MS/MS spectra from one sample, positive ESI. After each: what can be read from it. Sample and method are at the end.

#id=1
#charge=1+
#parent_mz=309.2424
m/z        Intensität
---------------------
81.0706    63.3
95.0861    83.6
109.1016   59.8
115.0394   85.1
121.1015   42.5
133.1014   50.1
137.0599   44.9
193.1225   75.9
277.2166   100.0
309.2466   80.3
Unassigned. Retention 10.7 min.

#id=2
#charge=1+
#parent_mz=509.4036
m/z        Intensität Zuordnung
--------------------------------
85.1019    17.3       C6H13+
87.0923    13.2
89.0603    100.0
89.1076    4.0
97.1021    4.9        C7H13+
133.0862   48.9
138.8758   3.8
177.1123   11.3
233.2891   3.9
336.3131   4.1
Likely formula C27H56O8 ([M+H]+, ion C27H57O8+). Class: Organooxygen compounds. Retention 11.1 min.
Candidates for C27H56O8 [M+H]+, with the chance of each: CCCCCCCCCCCCCOCCOCCOCCOCCOCCOCCOCCO (17%) | CCCCCCCCCCCC(C)OCCOCCOCCOCCOCCOCCOCCO (in silico) (8%) | CC(C)CCCCCCCCCCOCCOCCOCCOCCOCCOCCOCCO (4%) | something else (71%)

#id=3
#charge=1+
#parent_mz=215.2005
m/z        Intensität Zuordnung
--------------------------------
83.0861    14.1       C6H11+
95.0861    11.4       C7H11+
103.0759   57.9       C5H11O2+
117.0914   33.9       C6H13O2+ (C7H14 lost)
131.1069   12.6       C7H15O2+ (C6H12 lost)
133.0636   12.0
173.0824   19.9
174.0903   42.3
192.0187   10.0
215.2007   100.0      C13H27O2+ (precursor)
Likely formula C13H26O2 ([M+H]+, ion C13H27O2+). Retention 11.2 min.

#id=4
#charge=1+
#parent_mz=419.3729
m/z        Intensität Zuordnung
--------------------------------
83.0862    8.9        C6H11+
85.1016    11.4       C6H13+
89.0603    100.0
97.1015    8.5        C7H13+
109.1014   7.7        C8H13+
127.1122   14.9       C8H15O+
133.0860   37.4
177.1125   8.4
195.1229   18.5       C8H19O5+
265.1597   9.7
Ion formula C24H51O5+; adduct and structure open. Class: Organooxygen compounds. Retention 11.8 min.

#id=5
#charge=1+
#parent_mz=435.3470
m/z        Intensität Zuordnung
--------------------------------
81.0705    49.6       C6H9+
95.0860    58.3       C7H11+
107.0860   30.7       C8H11+
129.0913   52.5       C7H13O2+
301.2884   35.9
325.2880   29.6
355.2817   54.0
399.3265   100.0      C27H43O2+ (2 H2O lost)
403.3228   30.4       C26H43O3+ (CH4O lost)
417.3378   46.3       C27H45O3+ (H2O lost)
Ion formula C27H47O4+; adduct and structure open. Retention 12.0 min.

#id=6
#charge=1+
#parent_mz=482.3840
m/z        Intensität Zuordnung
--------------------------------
157.0862   59.6       C8H13O3+
299.2738   22.3
313.2892   23.4
355.2998   18.7       C25H39O+
383.2949   33.7       C26H39O2+ (C2H13NO3 lost)
387.3260   100.0      C26H43O2+ (C2H9NO3 lost)
397.3105   23.0       C27H41O2+ (CH11NO3 lost)
405.3367   28.7       C26H45O3+ (C2H7NO2 lost)
415.3209   71.3       C27H43O3+ (CH9NO2 lost)
433.3312   72.6
Likely formula C28H48O5 ([M+NH4]+, ion C28H52NO5+). Retention 12.2 min.

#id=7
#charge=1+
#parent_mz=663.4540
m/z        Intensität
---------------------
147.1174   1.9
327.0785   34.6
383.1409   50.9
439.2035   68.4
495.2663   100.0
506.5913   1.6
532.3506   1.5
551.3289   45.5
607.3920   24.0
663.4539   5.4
Unassigned. Retention 12.3 min.

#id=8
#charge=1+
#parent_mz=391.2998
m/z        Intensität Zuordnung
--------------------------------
83.0863    4.6        C6H11+
109.1018   3.0
123.1171   3.1
149.0235   18.3
171.0805   18.1       C12H11O+
173.0963   100.0      C12H13O+
199.1127   2.8
213.1282   3.0
267.1745   34.7       C19H23O+
391.2993   20.8       C28H39O+ (precursor)
Ion formula C28H39O+; adduct and structure open. Retention 12.4 min.

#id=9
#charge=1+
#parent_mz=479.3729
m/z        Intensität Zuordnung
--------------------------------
81.0706    13.7       C6H9+
95.0861    17.9       C7H11+
203.1068   16.4       C13H15O2+
273.2578   17.5       C20H33+
379.2996   15.9
389.3051   50.7
397.3103   66.6       C27H41O2+ (C2H10O3 lost)
411.3256   26.2
429.3367   100.0      C28H45O3+ (CH6O2 lost)
447.3466   17.1
Likely formula C29H50O5 ([M+H]+, ion C29H51O5+). Retention 12.5 min.

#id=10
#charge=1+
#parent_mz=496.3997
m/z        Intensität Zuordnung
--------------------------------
95.0861    8.8        C7H11+
203.1069   9.4        C13H15O2+
273.2578   9.2        C20H33+
315.2675   8.3
379.2994   10.4
389.3057   40.3
397.3104   52.4       C27H41O2+ (C2H13NO3 lost)
411.3261   20.1       C28H43O2+ (CH11NO3 lost)
429.3369   100.0      C28H45O3+ (CH9NO2 lost)
447.3471   33.6       C28H47O4+ (CH7NO lost)
Likely formula C29H50O5 ([M+NH4]+, ion C29H54NO5+). Retention 12.5 min.

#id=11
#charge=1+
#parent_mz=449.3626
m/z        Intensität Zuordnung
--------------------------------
81.0706    26.1       C6H9+
95.0861    40.3       C7H11+
129.0548   42.7       C6H9O3+
145.1012   28.0       C11H13+
147.1168   31.3       C11H15+
159.1172   25.8       C12H15+
339.3058   28.5       C25H39+
389.3054   26.5       C25H41O3+ (C3H8O lost)
413.3416   100.0      C28H45O2+ (2 H2O lost)
431.3519   98.8
Ion formula C28H49O4+; adduct and structure open. Retention 12.8 min.
Candidates for C28H48O4 [M+H]+, with the chance of each: Typhasterol, CC(C)C(C)C(O)C(O)C(C)C1CCC2C3CC(=O)C4CC(O)CCC4(C)C3CCC12C (12%) | something else (88%)

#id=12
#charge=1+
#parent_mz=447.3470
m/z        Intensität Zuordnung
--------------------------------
81.0705    12.5       C6H9+
85.1018    26.9       C6H13+
95.0860    15.7       C7H11+
109.1017   10.7       C8H13+
149.0235   100.0      C8H5O3+
203.1069   10.6       C13H15O2+
273.2572   13.7
389.3032   13.6
397.3108   28.1       C27H41O2+ (CH6O2 lost)
429.3359   23.1
Ion formula C28H47O4+; adduct and structure open. Retention 12.8 min.

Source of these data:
Source given for the study: environmental samples
Instrument: Q Exactive
Study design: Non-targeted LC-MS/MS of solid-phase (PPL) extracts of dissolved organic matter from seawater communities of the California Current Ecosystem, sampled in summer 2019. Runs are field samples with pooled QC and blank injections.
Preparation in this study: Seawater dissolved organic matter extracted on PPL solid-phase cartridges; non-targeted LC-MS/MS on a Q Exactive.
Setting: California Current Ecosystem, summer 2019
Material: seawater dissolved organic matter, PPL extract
Extract: PPL solid-phase extraction
Dataset: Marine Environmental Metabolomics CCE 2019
